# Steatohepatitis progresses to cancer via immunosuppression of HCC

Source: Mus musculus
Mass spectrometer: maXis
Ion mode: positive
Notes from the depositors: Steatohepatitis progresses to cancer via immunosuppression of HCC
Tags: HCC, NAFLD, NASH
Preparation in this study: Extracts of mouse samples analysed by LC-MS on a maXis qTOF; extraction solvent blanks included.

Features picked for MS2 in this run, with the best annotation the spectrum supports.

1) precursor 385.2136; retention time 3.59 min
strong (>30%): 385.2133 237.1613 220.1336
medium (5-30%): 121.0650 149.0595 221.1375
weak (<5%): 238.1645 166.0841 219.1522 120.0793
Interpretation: Assigned ions: 237.1613 C13H21N2O2+, 220.1336 C13H18NO2+, 149.0595 C9H9O2+, 121.0650 C8H9O+. The ion is C22H29N2O4+.

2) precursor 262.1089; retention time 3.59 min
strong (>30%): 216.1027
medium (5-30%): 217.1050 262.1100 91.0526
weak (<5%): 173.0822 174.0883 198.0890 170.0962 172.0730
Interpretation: Likely formula C14H15NO4 ([M+H]+, ion C14H16NO4+).

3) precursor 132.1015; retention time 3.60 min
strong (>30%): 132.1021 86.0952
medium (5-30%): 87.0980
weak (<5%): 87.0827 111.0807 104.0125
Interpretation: Likely formula C6H13NO2 ([M+H]+, ion C6H14NO2+). Class: Carboxylic acids and derivatives.
Candidates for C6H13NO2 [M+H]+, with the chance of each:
Leucine, CC(C)CC(N)C(=O)O (0.33)
other (0.67)

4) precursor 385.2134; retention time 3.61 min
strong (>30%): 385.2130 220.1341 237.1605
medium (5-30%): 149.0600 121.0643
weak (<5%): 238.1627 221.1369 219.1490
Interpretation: The ion is C22H29N2O4+.

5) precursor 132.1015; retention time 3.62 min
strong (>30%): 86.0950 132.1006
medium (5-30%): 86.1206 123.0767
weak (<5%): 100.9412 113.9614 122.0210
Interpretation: Likely formula C6H13NO2 ([M+H]+, ion C6H14NO2+). Class: Carboxylic acids and derivatives.
Candidates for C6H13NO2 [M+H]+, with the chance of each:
Isoleucine, CCC(C)C(N)C(=O)O (0.21)
Leucine, CC(C)CC(N)C(=O)O (0.05)
other (0.74)

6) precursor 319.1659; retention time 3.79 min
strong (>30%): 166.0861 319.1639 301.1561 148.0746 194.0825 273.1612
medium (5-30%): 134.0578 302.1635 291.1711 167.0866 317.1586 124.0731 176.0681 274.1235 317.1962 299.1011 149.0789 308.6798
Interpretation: Main product ions: 301.1561 C17H21N2O3+, 291.1711 C16H23N2O3+, 273.1612 C16H21N2O2+, 194.0825 C10H12NO3+, 166.0861 C9H12NO2+, 148.0746 C9H10NO+. Likely formula C17H22N2O4 ([M+H]+, ion C17H23N2O4+).

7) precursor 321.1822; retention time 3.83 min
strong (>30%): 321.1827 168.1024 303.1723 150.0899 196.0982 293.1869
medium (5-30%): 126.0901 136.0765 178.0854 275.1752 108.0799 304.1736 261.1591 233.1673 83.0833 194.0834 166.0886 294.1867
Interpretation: Fragment formulas: 303.1723 C17H23N2O3+, 293.1869 C16H25N2O3+, 196.0982 C10H14NO3+, 168.1024 C9H14NO2+, 150.0899 C9H12NO+, 126.0901 C7H12NO+. Likely formula C17H24N2O4 ([M+H]+, ion C17H25N2O4+).

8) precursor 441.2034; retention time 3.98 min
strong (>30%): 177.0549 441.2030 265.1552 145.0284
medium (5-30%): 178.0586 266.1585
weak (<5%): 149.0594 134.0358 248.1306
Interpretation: Fragments: 265.1552 C14H21N2O3+, 177.0549 C10H9O3+. [M+H]+, C24H28N2O6, COc1cc(C=CC(=O)NCCCCNC(=O)C=Cc2ccc(O)c(OC)c2)ccc1O, Diferuloyl putrescine [level 2]. Compound class: Phenols.

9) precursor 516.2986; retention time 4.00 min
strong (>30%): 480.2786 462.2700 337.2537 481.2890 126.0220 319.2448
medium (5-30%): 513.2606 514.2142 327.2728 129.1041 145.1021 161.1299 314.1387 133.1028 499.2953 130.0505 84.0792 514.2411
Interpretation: Fragments: 480.2786 C26H42NO5S+, 462.2700 C26H40NO4S+, 327.2728 C20H39OS+, 319.2448 C21H35S+, 145.1021 C11H13+, 126.0220 C2H8NO3S+. Likely formula C26H45NO7S ([M+H]+, ion C26H46NO7S+). Class: Steroids and steroid derivatives.
Candidates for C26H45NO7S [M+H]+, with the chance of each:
taurohyocholic acid, CC(CCC(=O)NCCS(=O)(=O)O)C1CCC2C3C(O)C(O)C4CC(O)CCC4(C)C3CCC12C (0.07)
CC(CC(O)C(=O)NCCS(=O)(=O)O)C1CCC2C3C(O)CC4CC(O)CCC4(C)C3CCC12C (0.05)
CC(CCC(=O)NCCS(=O)(=O)O)C1CCC2C3(O)CCC4CC(O)CCC4(C)C3CC(O)C12C (0.03)
other (0.85)

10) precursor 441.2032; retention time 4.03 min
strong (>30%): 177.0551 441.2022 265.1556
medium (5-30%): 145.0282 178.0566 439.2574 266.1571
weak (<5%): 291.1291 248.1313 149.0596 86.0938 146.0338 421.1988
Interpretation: Assigned ions: 265.1556 C14H21N2O3+, 177.0551 C10H9O3+, 145.0282 C9H5O2+. C24H28N2O6, seen as [M+H]+; assigned to Diferuloyl putrescine, COc1cc(C=CC(=O)NCCCCNC(=O)C=Cc2ccc(O)c(OC)c2)ccc1O. Class: Cinnamic acids and derivatives.
Candidates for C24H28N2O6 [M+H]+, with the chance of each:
Diferuloyl putrescine, COc1cc(C=CC(=O)NCCCCNC(=O)C=Cc2ccc(O)c(OC)c2)ccc1O (0.91)
other (0.09)

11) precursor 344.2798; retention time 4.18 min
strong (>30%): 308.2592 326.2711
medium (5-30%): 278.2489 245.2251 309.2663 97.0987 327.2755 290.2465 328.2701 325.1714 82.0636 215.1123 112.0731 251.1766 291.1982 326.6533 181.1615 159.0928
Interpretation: Peaks explained: 326.2711 C19H36NO3+, 308.2592 C19H34NO2+, 290.2465 C19H32NO+, 278.2489 C18H32NO+, 245.2251 C18H29+. The ion is C19H38NO4+.

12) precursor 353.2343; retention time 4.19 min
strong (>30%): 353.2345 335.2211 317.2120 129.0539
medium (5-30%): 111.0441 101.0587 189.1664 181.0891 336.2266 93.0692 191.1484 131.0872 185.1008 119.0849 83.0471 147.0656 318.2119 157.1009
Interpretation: The ion is C20H33O5+.

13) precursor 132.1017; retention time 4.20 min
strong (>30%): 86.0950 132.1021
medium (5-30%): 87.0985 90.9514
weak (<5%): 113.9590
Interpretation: Likely formula C6H13NO2 ([M+H]+, ion C6H14NO2+). Class: Carboxylic acids and derivatives.
Candidates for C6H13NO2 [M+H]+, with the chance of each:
Leucine, CC(C)CC(N)C(=O)O (0.30)
other (0.70)

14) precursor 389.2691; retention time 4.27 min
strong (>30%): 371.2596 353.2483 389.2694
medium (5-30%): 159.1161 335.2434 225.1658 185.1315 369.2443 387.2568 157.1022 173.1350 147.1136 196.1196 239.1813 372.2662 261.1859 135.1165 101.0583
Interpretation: Peaks explained: 371.2596 C24H35O3+, 353.2483 C24H33O2+, 159.1161 C12H15+. The ion is C24H37O4+. Class: Steroids and steroid derivatives.

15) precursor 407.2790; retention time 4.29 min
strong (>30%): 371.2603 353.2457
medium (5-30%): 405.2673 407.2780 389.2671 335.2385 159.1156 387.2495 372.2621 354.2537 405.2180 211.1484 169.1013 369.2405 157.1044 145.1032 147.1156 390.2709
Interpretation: Assigned ions: 389.2671 C24H37O4+, 371.2603 C24H35O3+, 353.2457 C24H33O2+, 335.2385 C24H31O+. The ion is C24H39O5+. Class: Steroids and steroid derivatives.

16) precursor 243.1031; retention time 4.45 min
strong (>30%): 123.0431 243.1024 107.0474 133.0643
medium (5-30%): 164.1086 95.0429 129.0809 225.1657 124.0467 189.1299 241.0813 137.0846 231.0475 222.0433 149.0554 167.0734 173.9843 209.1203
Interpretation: Main product ions: 133.0643 C9H9O+, 123.0431 C7H7O2+. The ion is C15H15O3+.
Candidates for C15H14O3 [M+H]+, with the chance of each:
Equol, Oc1ccc(C2COc3cc(O)ccc3C2)cc1 (0.16)
4-[3-(2-hydroxyphenyl)prop-1-enyl]benzene-1,3-diol, Oc1ccc(C=CCc2ccccc2O)c(O)c1 (0.06)
4-[3-(4-hydroxyphenyl)prop-1-enyl]benzene-1,2-diol, Oc1ccc(CC=Cc2ccc(O)c(O)c2)cc1 (0.03)
other (0.75)

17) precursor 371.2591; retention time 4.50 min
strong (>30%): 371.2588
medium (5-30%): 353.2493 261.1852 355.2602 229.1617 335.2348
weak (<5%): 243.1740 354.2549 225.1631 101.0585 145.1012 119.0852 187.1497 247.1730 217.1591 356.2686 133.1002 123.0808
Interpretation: Fragment formulas: 353.2493 C24H33O2+, 335.2348 C24H31O+, 261.1852 C17H25O2+, 243.1740 C17H23O+, 225.1631 C17H21+, 101.0585 C5H9O2+. The ion is C24H35O3+. Class: Steroids and steroid derivatives.

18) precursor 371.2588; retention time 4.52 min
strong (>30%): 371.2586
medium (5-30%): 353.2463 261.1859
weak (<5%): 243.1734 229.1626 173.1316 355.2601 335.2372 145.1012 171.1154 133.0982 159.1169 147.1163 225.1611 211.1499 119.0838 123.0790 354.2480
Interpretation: Main product ions: 353.2463 C24H33O2+, 335.2372 C24H31O+, 261.1859 C17H25O2+, 243.1734 C17H23O+, 173.1316 C13H17+, 145.1012 C11H13+. The ion is C24H35O3+. Class: Steroids and steroid derivatives.

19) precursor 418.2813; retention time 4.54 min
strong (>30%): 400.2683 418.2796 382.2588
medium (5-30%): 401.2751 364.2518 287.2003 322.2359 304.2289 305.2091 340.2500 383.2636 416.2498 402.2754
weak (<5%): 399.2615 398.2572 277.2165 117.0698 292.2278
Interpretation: Fragments: 400.2683 C21H38NO6+, 382.2588 C21H36NO5+, 322.2359 C19H32NO3+, 287.2003 C19H27O2+. Likely formula C21H39NO7 ([M+H]+, ion C21H40NO7+).
Candidates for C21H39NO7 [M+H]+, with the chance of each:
Sphingofungin E, CCCCCCC(=O)CCCCCCC=CC(O)C(O)C(O)C(N)(CO)C(=O)O (0.48)
CCCCCCC(=O)CCCCCCC=CCC(O)C(O)C(N)(C(=O)O)C(O)O (0.05)
other (0.47)

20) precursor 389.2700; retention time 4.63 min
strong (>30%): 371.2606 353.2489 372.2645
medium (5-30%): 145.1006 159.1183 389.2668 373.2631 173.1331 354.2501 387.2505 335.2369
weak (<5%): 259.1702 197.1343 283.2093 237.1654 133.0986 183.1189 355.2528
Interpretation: Fragment formulas: 371.2606 C24H35O3+, 353.2489 C24H33O2+, 173.1331 C13H17+, 145.1006 C11H13+. The ion is C24H37O4+. Class: Steroids and steroid derivatives.
Candidates, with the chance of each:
3beta-Hydroxy-11-oxo-5beta-chol-8-en-24-oic Acid, CC(CCC(=O)O)C1CCC2C3=C(C(=O)CC21C)C1(C)CCC(O)CC1CC3 as [M+H]+ (0.04)
3,12-Diketocholanic acid, CC(CCC(=O)O)C1CCC2C3CCC4CC(=O)CCC4(C)C3CC(=O)C12C as [M+H]+ (0.04)
3beta,7alpha,12alpha-Trihydroxychol-5-en-24-oic Acid, CC(CCC(=O)O)C1CCC2C3C(O)C=C4CC(O)CCC4(C)C3CC(O)C12C as [M+H-H2O]+ (0.03)
other (0.89)

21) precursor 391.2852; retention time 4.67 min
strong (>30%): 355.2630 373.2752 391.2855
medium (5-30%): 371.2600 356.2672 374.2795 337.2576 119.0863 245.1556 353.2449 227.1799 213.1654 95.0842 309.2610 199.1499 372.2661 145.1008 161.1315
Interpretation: Assigned ions: 373.2752 C24H37O3+, 355.2630 C24H35O2+, 227.1799 C17H23+, 119.0863 C9H11+. The ion is C24H39O4+. Class: Steroids and steroid derivatives.

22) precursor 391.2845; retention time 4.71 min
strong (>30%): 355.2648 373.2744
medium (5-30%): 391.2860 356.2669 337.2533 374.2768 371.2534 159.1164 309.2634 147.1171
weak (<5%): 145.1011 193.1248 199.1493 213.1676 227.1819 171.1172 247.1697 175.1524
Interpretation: Peaks explained: 373.2744 C24H37O3+, 355.2648 C24H35O2+, 337.2533 C24H33O+, 159.1164 C12H15+, 147.1171 C11H15+, 145.1011 C11H13+. The ion is C24H39O4+. Class: Steroids and steroid derivatives.

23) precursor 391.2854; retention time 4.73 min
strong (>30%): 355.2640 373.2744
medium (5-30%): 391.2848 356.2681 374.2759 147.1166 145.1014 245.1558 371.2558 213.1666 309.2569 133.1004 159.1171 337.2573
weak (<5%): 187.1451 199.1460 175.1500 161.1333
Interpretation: Fragments: 373.2744 C24H37O3+, 355.2640 C24H35O2+, 147.1166 C11H15+. The ion is C24H39O4+. Class: Steroids and steroid derivatives.

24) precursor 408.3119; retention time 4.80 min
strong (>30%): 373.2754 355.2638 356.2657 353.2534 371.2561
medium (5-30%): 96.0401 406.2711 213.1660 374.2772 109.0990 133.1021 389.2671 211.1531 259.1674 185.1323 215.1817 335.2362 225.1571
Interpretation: Peaks explained: 373.2754 C24H37O3+, 355.2638 C24H35O2+. The ion is C24H42NO4+. Class: Steroids and steroid derivatives.

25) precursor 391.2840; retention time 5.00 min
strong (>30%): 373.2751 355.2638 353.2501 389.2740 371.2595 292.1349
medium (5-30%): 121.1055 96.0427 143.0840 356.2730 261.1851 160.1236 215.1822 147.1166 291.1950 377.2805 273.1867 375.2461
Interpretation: Peaks explained: 373.2751 C24H37O3+, 355.2638 C24H35O2+. Precursor ion composition C24H39O4+; no structure assigned.

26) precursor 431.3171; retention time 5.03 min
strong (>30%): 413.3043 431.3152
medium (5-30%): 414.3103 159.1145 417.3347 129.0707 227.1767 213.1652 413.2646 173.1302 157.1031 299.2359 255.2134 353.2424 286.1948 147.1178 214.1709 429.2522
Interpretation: The ion is C27H43O4+.

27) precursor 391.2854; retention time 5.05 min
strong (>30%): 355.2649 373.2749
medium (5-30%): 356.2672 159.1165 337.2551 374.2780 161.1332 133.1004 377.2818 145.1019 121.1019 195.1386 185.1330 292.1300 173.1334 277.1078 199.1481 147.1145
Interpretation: Peaks explained: 373.2749 C24H37O3+, 355.2649 C24H35O2+. The ion is C24H39O4+. Class: Steroids and steroid derivatives.

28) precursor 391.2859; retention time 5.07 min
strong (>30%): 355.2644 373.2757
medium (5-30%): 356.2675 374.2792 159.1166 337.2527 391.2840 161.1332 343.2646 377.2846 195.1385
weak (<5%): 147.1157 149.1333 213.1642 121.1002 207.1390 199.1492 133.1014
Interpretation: Fragment formulas: 373.2757 C24H37O3+, 355.2644 C24H35O2+. The ion is C24H39O4+. Class: Steroids and steroid derivatives.

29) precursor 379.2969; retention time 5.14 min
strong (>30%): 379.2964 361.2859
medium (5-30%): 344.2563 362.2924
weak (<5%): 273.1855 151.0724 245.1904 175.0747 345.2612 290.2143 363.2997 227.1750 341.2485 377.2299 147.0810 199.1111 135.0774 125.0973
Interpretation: Fragments: 361.2859 C22H37N2O2+, 344.2563 C22H34NO2+, 245.1904 C17H25O+. Likely formula C22H38N2O3 ([M+H]+, ion C22H39N2O3+).
